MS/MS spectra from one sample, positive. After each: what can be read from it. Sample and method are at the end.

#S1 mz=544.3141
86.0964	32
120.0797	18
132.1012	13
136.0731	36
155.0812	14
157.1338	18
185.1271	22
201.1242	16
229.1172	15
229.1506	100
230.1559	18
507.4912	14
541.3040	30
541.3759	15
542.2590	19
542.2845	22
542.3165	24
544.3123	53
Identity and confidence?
No annotation. Retention time: 3.4 min.

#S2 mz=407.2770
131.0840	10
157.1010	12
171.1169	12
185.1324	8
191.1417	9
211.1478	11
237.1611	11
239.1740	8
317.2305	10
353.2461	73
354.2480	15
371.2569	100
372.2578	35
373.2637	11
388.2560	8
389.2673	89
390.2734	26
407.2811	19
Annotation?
Composition C24H39O5+; not identified further. Likely class: Steroids and steroid derivatives. Retention time: 3.7 min.
Peak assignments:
- 131.0840 C10H11+
- 157.1010 C12H13+
- 171.1169 C13H15+
- 185.1324 C14H17+
- 191.1417 C13H19O+
- 211.1478 C16H19+
- 317.2305 C17H33O5+
- 353.2461 C24H33O2+
- 371.2569 C24H35O3+
- 389.2673 C24H37O4+
- 407.2811 C24H39O5+ precursor

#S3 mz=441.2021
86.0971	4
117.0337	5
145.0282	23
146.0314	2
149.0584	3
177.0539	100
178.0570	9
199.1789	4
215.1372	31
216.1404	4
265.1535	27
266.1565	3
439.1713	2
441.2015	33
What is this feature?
Level 3: C24H28N2O6 | [M+H]+ | Diferuloyl putrescine or isomer | COc1cc(C=CC(=O)NCCCCNC(=O)C=Cc2ccc(O)c(OC)c2)ccc1O. Compound class: Phenols. Retention time: 3.9 min.
Peak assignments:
- 117.0337 C8H5O+
- 145.0282 C9H5O2+
- 149.0584 C9H9O2+
- 177.0539 C10H9O3+
- 265.1535 C14H21N2O3+
- 441.2015 C24H29N2O6+ precursor

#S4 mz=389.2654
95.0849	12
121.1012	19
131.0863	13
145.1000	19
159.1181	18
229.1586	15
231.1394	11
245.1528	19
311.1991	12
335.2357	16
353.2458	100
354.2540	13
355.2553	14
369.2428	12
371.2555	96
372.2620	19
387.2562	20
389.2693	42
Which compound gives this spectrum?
Composition C24H37O4+; not identified further. Likely class: Steroids and steroid derivatives. Retention time: 4.1 min.
Peak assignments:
- 95.0849 C7H11+
- 121.1012 C9H13+
- 131.0863 C10H11+
- 145.1000 C11H13+
- 229.1586 C16H21O+
- 245.1528 C16H21O2+
- 311.1991 C21H27O2+
- 335.2357 C24H31O+
- 353.2458 C24H33O2+
- 371.2555 C24H35O3+
- 389.2693 C24H37O4+ precursor

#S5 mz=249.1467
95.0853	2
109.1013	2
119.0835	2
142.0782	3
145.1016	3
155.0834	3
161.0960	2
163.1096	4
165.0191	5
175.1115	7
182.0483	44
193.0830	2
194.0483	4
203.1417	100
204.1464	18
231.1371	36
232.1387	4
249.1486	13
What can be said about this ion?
Composition C15H21O3+; not identified further. Retention time: 4.4 min.
Peak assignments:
- 163.1096 C11H15O+
- 175.1115 C12H15O+
- 203.1417 C14H19O+
- 231.1371 C15H19O2+
- 249.1486 C15H21O3+ precursor

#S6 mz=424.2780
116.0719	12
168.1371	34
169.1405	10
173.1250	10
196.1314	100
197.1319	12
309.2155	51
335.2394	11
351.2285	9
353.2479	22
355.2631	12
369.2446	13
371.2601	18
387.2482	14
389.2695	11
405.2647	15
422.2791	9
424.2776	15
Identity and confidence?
C22H38N3O5+; most likely C22H37N3O5 as [M+H]+. No structure assigned. Retention time: 4.7 min.
Peak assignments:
- 168.1371 C10H18NO+
- 196.1314 C11H18NO2+
- 309.2155 C17H29N2O3+
- 351.2285 C19H31N2O4+
- 424.2776 C22H38N3O5+ precursor

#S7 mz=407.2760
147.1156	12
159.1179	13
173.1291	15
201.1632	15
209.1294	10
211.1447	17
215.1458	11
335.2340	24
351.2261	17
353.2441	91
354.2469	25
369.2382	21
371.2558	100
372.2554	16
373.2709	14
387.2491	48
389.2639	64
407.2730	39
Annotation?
Composition C24H39O5+; not identified further. Likely class: Steroids and steroid derivatives. Retention time: 4.8 min.
Peak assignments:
- 147.1156 C11H15+
- 201.1632 C15H21+
- 335.2340 C24H31O+
- 353.2441 C24H33O2+
- 371.2558 C24H35O3+
- 389.2639 C24H37O4+

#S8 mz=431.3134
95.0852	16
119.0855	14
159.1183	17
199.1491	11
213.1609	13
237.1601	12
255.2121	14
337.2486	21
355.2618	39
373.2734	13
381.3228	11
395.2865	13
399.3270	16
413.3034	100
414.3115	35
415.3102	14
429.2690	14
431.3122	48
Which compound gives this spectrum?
Composition C27H43O4+; not identified further. Retention time: 4.9 min.
Peak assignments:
- 95.0852 C7H11+
- 119.0855 C9H11+
- 199.1491 C15H19+
- 213.1609 C16H21+
- 337.2486 C24H33O+
- 355.2618 C24H35O2+
- 373.2734 C24H37O3+
- 413.3034 C27H41O3+
- 431.3122 C27H43O4+ precursor

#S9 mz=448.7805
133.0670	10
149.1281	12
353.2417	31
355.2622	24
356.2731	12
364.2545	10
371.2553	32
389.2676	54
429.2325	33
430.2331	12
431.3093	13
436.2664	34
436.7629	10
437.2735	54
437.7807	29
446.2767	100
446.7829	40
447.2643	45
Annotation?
No annotation. Retention time: 5.2 min.

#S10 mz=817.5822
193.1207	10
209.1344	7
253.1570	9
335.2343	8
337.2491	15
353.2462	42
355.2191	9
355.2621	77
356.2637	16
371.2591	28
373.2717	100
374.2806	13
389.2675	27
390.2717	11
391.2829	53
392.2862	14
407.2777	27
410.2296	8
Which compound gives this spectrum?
Composition C48H81O10+; not identified further. Retention time: 5.4 min.
Peak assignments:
- 193.1207 C12H17O2+
- 253.1570 C18H21O+
- 335.2343 C24H31O+
- 337.2491 C24H33O+
- 353.2462 C24H33O2+
- 355.2621 C24H35O2+
- 371.2591 C24H35O3+
- 373.2717 C24H37O3+
- 389.2675 C24H37O4+
- 391.2829 C24H39O4+
- 407.2777 C24H39O5+

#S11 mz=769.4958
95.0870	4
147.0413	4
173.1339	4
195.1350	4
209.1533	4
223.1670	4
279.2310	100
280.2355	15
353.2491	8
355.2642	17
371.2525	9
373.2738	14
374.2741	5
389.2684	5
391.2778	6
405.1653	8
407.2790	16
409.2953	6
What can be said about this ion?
No annotation. Retention time: 5.4 min.

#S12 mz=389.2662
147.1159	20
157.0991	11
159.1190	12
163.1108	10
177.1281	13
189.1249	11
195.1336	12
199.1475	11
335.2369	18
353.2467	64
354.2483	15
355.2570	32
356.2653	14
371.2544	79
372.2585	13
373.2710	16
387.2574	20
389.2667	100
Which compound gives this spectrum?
Composition C24H37O4+; not identified further. Likely class: Steroids and steroid derivatives. Retention time: 5.4 min.
Peak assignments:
- 147.1159 C11H15+
- 157.0991 C12H13+
- 163.1108 C11H15O+
- 177.1281 C12H17O+
- 189.1249 C13H17O+
- 199.1475 C15H19+
- 335.2369 C24H31O+
- 353.2467 C24H33O2+
- 371.2544 C24H35O3+
- 389.2667 C24H37O4+ precursor
Candidates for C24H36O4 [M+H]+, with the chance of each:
- 3,12-Diketocholanic acid, CC(CCC(=O)O)C1CCC2C3CCC4CC(=O)CCC4(C)C3CC(=O)C12C (18%)
- 3,11-Dioxo-5beta-cholan-24-oic Acid, CC(CCC(=O)O)C1CCC2C3CCC4CC(=O)CCC4(C)C3C(=O)CC12C (3%)
- 3beta-Hydroxy-11-oxo-5beta-chol-8-en-24-oic Acid, CC(CCC(=O)O)C1CCC2C3=C(C(=O)CC21C)C1(C)CCC(O)CC1CC3 (3%)
- none of these (76%)

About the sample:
Species: Mus musculus
MS platform: maXis
This injection: extract: ethanol-water (9:1); material: feces; treatment: high-fat diet; time: 5 months; method: reverse phase C18, ESI positive, maXis Impact HD; health: FVB, NASH driven HCC; strain: C57Bl/6; antibiotics: none
Dataset: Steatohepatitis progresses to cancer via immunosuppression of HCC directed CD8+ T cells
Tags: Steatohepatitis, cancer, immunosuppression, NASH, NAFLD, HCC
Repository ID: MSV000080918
